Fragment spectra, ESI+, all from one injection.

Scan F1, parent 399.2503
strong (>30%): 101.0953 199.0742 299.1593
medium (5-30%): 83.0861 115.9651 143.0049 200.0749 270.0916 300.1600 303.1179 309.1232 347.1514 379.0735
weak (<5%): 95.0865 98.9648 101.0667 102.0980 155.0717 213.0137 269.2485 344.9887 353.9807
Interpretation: Tentative: Tri(butoxyethyl)phosphate (C18H39O7P, [M+H]+), CCCCOCCOP(=O)(OCCOCCCC)OCCOCCCC, or a close isomer. Compound class: Organic phosphoric acids and derivatives. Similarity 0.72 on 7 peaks. It comes off at 4.9 min.
Peak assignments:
- 299.1593 = C12H28O6P+
- 101.0953 = C6H13O+
- 83.0861 = C6H11+

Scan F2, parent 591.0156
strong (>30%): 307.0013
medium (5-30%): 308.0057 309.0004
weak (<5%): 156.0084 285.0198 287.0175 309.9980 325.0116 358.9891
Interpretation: The ion is C20H18Cl2N8NaO4S2+. Class: Benzene and substituted derivatives. It comes off at 2.5 min.

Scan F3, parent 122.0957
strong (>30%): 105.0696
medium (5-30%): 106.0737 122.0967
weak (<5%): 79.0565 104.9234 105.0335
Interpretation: The ion is C8H12N+. Class: Benzene and substituted derivatives. It comes off at 2.1 min.
Peak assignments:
- 122.0967 = C8H12N+ precursor
- 105.0696 = C8H9+ (NH3 lost)

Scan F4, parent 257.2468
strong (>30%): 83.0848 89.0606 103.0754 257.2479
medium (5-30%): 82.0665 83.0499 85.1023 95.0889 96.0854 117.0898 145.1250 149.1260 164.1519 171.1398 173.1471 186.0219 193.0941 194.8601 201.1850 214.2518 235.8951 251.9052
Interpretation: Ion C16H33O2+, likely [M+H]+ of C16H32O2; structure open. Class: Fatty Acyls. It comes off at 6.7 min.
Chance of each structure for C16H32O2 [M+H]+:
- 20% Methyl pentadecanoate, CCCCCCCCCCCCCCC(=O)OC
- 8% Ethyl myristate, CCCCCCCCCCCCCC(=O)OCC
- 5% Palmitic acid, CCCCCCCCCCCCCCCC(=O)O
- 67% other
Peak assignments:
- 257.2479 = C16H33O2+ precursor
- 201.1850 = C12H25O2+ (C4H8 lost)
- 117.0898 = C6H13O2+
- 103.0754 = C5H11O2+
- 83.0848 = C6H11+
- 83.0499 = C5H7O+

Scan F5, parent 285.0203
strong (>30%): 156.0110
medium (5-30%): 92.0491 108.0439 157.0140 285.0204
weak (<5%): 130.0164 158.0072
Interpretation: Sulfachloropyridazine, C10H9ClN4O2S, [M+H]+, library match (level 2). SMILES Nc1ccc(S(=O)(=O)Nc2ccc(Cl)nn2)cc1 Could also be Sulfaclozine (Nc1ccc(S(=O)(=O)Nc2cncc(Cl)n2)cc1). Compound class: Benzenoids / Benzene and substituted derivatives. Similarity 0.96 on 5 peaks. It comes off at 2.5 min.
Peak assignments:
- 285.0204 = C10H10ClN4O2S+ precursor
- 156.0110 = C6H6NO2S+
- 130.0164 = C4H5ClN3+
- 108.0439 = C6H6NO+
- 92.0491 = C6H6N+

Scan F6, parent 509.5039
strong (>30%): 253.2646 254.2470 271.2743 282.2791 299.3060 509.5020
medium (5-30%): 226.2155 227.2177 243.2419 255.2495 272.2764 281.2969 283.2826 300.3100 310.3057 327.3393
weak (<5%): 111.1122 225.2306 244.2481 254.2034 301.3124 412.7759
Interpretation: Ion C32H65N2O2+, likely [M+H]+ of C32H64N2O2; structure open. It comes off at 9.3 min.
Chance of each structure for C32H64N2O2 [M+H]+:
- 50% N-[2-(tetradecanoylamino)ethyl]hexadecanamide, CCCCCCCCCCCCCCCC(=O)NCCNC(=O)CCCCCCCCCCCCC
- 50% other
Peak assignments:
- 509.5020 = C32H65N2O2+ precursor
- 299.3060 = C18H39N2O+
- 282.2791 = C18H36NO+
- 271.2743 = C16H35N2O+
- 254.2470 = C16H32NO+
- 253.2646 = C16H33N2+
- 243.2419 = C14H31N2O+
- 226.2155 = C14H28NO+
- 225.2306 = C14H29N2+

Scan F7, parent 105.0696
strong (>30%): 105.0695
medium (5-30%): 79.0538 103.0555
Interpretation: The ion is C8H9+. It comes off at 4.9 min.
Chance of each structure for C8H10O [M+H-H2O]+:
- 25% 1-Phenylethanol, CC(O)c1ccccc1
- 4% 1-ethenylcyclohexa-2,4-dien-1-ol, C=CC1(O)C=CC=CC1
- 71% other
Peak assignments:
- 105.0695 = C8H9+ precursor
- 79.0538 = C6H7+ (C2H2 lost)

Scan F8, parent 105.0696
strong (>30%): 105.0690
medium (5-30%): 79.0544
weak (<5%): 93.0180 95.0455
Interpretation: The ion is C8H9+. It comes off at 3.9 min.
Peak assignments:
- 105.0690 = C8H9+ precursor
- 79.0544 = C6H7+ (C2H2 lost)

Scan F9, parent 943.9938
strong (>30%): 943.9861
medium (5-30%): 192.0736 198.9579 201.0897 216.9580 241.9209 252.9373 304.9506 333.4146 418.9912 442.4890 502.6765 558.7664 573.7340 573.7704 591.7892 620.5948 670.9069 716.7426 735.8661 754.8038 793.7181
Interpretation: No annotation. It comes off at 2.3 min.

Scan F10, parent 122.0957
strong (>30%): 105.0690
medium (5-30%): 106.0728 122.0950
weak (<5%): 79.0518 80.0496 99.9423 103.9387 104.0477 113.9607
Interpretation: The ion is C8H12N+. Class: Benzene and substituted derivatives. It comes off at 4.2 min.
Peak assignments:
- 122.0950 = C8H12N+ precursor
- 105.0690 = C8H9+ (NH3 lost)

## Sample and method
Acquired on: maXis
Method: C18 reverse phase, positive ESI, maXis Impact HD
Run type: blank
Project: HMP cultures full set
